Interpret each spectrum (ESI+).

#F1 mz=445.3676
57.0704 [38%], 69.0702 [59%] C5H9+, 71.0859 [51%] C5H11+, 81.0701 [49%] C6H9+, 83.0859 [30%] C6H11+, 85.1012 [30%], 93.0701 [29%] C7H9+, 95.0856 [81%] C7H11+, 97.1012 [38%] C7H13+, 105.0703 [31%] C8H9+, 107.0857 [43%] C8H11+, 109.1013 [48%] C8H13+, 111.1169 [35%], 121.1011 [35%] C9H13+, 123.1169 [24%] C9H15+, 133.1013 [35%] C10H13+, 135.1168 [31%] C10H15+, 145.1015 [59%] C11H13+, 147.1168 [53%] C11H15+, 159.1171 [49%] C12H15+, 161.1325 [36%] C12H17+, 241.1953 [31%] C18H25+, 269.1906 [24%], 381.3523 [79%], 399.3633 [59%], 409.3462 [55%] C29H45O+ (2 H2O lost), 427.3568 [100%] C29H47O2+ (H2O lost), 445.3700 [90%] C29H49O3+ (precursor)
Best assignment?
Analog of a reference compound (CC(C)CCCC(C)C1CCC2C3CC4OC45CC(O)CCC5(C)C3CCC12C); mass difference +42.0106, +C2H2O. Ion C29H49O3+, neutral C29H48O3. The scaffold is a hypothesis. Retention 424 s.

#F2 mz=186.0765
68.8950 [5%], 70.0972 [6%], 85.0287 [60%] C4H5O2+ (C4H7NO2 lost), 91.8732 [6%], 102.9704 [7%], 105.0337 [8%] C7H5O+ (CH7NO3 lost), 105.9348 [8%], 114.0552 [100%] C5H8NO2+ (C3H4O2 lost), 126.0553 [27%] C6H8NO2+ (C2H4O2 lost), 126.9725 [7%], 181.9513 [9%], 186.0762 [72%] C8H12NO4+ (precursor)
Identity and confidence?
The ion is C8H12NO4+. Retention 630 s.

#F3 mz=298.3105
57.0706 [8%] C4H9+, 69.0705 [3%] C5H9+, 71.0858 [5%] C5H11+, 81.0700 [4%] C6H9+, 88.0257 [4%], 102.0916 [6%] C5H12NO+ (C14H28 lost), 114.9782 [4%], 116.8732 [4%], 152.8088 [4%], 298.3109 [100%] C19H40NO+ (precursor)
Best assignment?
The ion is C19H40NO+. Retention 426 s.
Chance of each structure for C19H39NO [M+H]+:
N-methyloctadecanamide, CCCCCCCCCCCCCCCCCC(=O)NC (0.17)
nonadecanamide, CCCCCCCCCCCCCCCCCCC(N)=O (0.09)
N-tetradecylpentanamide, CCCCCCCCCCCCCCNC(=O)CCCC (0.04)
none of these (0.70)

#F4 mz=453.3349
57.0704 [5%] C4H9+, 59.0497 [5%] C3H7O+, 67.0546 [4%] C5H7+, 69.0703 [9%] C5H9+, 81.0701 [7%] C6H9+, 83.0857 [7%] C6H11+, 89.0599 [7%], 95.0858 [12%] C7H11+, 97.1011 [4%] C7H13+, 107.0857 [6%] C8H11+, 109.1011 [9%] C8H13+, 121.1014 [7%] C9H13+, 123.1168 [6%] C9H15+, 135.0804 [4%] C9H11O+, 135.1167 [7%] C10H15+, 149.1325 [4%] C11H17+, 161.1328 [5%] C12H17+, 187.1119 [10%] C13H15O+, 201.1274 [6%] C14H17O+, 325.2534 [8%] C23H33O+ (C5H13NaO2 lost), 340.2767 [49%] C24H36O+•, 369.3159 [9%] C26H41O+ (C2H5NaO2 lost), 393.3179 [5%], 407.3315 [8%], 411.3265 [16%] C28H43O2+ (H3NaO lost), 417.3387 [13%] C27H45O3+ (CHNa lost), 435.3258 [23%] C28H44NaO2+ (H2O lost), 453.3368 [100%] C28H46NaO3+ (precursor)
What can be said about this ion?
The ion is C28H46NaO3+. Another ion of the same compound would help confirm this. Retention 392 s.

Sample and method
Organism: Homo sapiens
Instrument: Q Exactive
Method: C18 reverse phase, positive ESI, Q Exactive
Clinical group: Staphylococcus aureus device infection
Treatment: bacteriophage therapy with antibiotics
Time: day 34
Material: saliva swab
Extract: methanol-water (4:1)
Title: Bacteriophage
